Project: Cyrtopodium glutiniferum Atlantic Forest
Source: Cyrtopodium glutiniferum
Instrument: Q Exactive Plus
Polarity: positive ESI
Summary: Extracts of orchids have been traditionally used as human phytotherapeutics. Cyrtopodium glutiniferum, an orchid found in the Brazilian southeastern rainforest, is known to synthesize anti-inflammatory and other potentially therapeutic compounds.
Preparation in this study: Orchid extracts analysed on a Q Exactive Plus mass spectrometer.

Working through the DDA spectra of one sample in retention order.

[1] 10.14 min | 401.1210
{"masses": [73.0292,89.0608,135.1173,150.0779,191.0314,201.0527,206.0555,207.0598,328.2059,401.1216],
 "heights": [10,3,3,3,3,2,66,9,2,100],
 "label": ["C3H5O2+","C4H9O2+","C10H15+","","C8H8NaO4+","","C9H11NaO4+•","","","C19H22NaO8+ precursor"]}
Result: Likely formula C19H22O8 ([M+Na]+, ion C19H22NaO8+). Confidence 0.95.
Chance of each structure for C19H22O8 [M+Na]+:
6% COc1cc(CO)cc(OC)c1OC(CO)C(O)c1ccc2c(c1)OCO2 (in silico)
5% COc1cc(C(=O)C(CO)Oc2c(OC)cc(CO)cc2OC)ccc1O (in silico)
89% not listed

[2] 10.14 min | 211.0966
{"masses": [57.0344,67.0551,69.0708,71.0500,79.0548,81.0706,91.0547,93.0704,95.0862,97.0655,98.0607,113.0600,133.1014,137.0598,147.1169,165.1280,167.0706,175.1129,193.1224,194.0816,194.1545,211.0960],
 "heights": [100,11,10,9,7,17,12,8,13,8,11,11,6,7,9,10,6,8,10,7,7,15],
 "label": ["C3H5O+ (loss of C8H10O3)","C5H7+ (loss of C6H8O4)","C5H9+ (loss of C6H6O4)","C4H7O+ (loss of C7H8O3)","C6H7+ (loss of C5H8O4)","C6H9+ (loss of C5H6O4)","C7H7+ (loss of C4H8O4)","C7H9+ (loss of C4H6O4)","C7H11+ (loss of C4H4O4)","C6H9O+ (loss of C5H6O3)","","C6H9O2+ (loss of C5H6O2)","C10H13+ (loss of CH2O4)","C8H9O2+ (loss of C3H6O2)","","","C9H11O3+ (loss of C2H4O)","","","","","C11H15O4+ precursor"]}
Result: The ion is C11H15O4+. Confidence 1.00.

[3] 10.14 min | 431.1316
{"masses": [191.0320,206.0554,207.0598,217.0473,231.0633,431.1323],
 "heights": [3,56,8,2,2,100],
 "label": ["C8H8NaO4+","C9H11NaO4+•","","","","C20H24NaO9+ precursor"]}
Result: Likely formula C20H24O9 ([M+Na]+, ion C20H24NaO9+). Confidence 0.99.
Chance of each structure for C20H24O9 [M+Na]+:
14% COc1cc(C(=O)C(CO)Oc2c(OC)cc(CO)cc2OC)cc(OC)c1O (in silico)
86% not listed

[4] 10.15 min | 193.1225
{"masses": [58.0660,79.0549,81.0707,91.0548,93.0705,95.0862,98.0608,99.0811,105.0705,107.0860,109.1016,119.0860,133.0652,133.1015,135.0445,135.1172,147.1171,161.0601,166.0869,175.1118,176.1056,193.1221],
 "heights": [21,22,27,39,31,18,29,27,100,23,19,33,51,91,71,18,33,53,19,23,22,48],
 "label": ["","C6H7+ (loss of C6H10O2)","C6H9+ (loss of C6H8O2)","C7H7+ (loss of C5H10O2)","C7H9+ (loss of C5H8O2)","C7H11+ (loss of C5H6O2)","","C6H11O+ (loss of C6H6O)","C8H9+ (loss of C4H8O2)","C8H11+ (loss of C4H6O2)","C8H13+ (loss of C4H4O2)","C9H11+ (loss of C3H6O2)","C9H9O+ (loss of C3H8O)","C10H13+ (loss of C2H4O2)","C8H7O2+ (loss of C4H10)","C10H15+ (loss of C2H2O2)","C11H15+ (loss of CH2O2)","","","C12H15O+ (loss of H2O)","","C12H17O2+ precursor"]}
Result: The ion is C12H17O2+. Confidence 0.99.

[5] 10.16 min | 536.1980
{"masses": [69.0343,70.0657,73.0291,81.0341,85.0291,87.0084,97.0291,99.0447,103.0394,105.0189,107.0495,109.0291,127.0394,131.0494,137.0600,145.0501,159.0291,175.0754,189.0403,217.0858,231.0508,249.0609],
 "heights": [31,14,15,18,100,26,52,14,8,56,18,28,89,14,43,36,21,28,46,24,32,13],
 "label": ["C4H5O+","","C3H5O2+","C5H5O+","C4H5O2+","C3H3O3+","C5H5O2+","C5H7O2+","C4H7O3+","C3H5O4+","C7H7O+","C6H5O2+","C6H7O3+","C9H7O+","C8H9O2+","C6H9O4+","C6H7O5+","C11H11O2+","C7H9O6+","","C9H11O7+","C9H13O8+"]}
Result: The ion is C22H34NO14+. Likely class: Organooxygen compounds. Confidence 1.00.

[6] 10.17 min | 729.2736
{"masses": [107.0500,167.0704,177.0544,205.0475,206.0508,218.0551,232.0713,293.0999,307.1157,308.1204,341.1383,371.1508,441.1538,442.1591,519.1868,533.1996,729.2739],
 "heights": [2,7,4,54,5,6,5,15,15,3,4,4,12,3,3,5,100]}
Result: No annotation.

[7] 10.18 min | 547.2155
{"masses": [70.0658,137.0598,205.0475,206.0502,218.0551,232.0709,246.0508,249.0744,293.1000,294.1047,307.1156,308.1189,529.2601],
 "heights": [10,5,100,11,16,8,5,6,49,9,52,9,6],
 "label": ["","C8H9O2+","C9H10NaO4+","","C10H11NaO4+•","","","C11H14NaO5+","C13H18NaO6+","","C14H20NaO6+","",""]}
Result: Likely formula C26H36O11 ([M+Na]+, ion C26H36NaO11+). Confidence 0.92.

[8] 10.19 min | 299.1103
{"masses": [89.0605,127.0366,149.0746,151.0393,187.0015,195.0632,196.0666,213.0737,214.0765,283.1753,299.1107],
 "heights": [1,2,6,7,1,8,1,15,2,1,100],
 "label": ["C4H9O2+","C4H8NaO3+ (loss of C8H12O4)","","C8H7O3+ (loss of C4H13NaO4)","","C8H12NaO4+ (loss of C4H8O3)","","C8H14NaO5+ (loss of C4H6O2)","","","C12H20NaO7+ precursor"]}
Result: Likely formula C12H20O7 ([M+Na]+, ion C12H20NaO7+). Confidence 0.99.
Chance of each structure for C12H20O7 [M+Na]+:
37% 3R-[3R-(3R-Hydroxybutyryloxy)-butyryloxy)buteric acid, CC(O)CC(=O)OC(C)CC(=O)OC(C)CC(=O)O
63% not listed
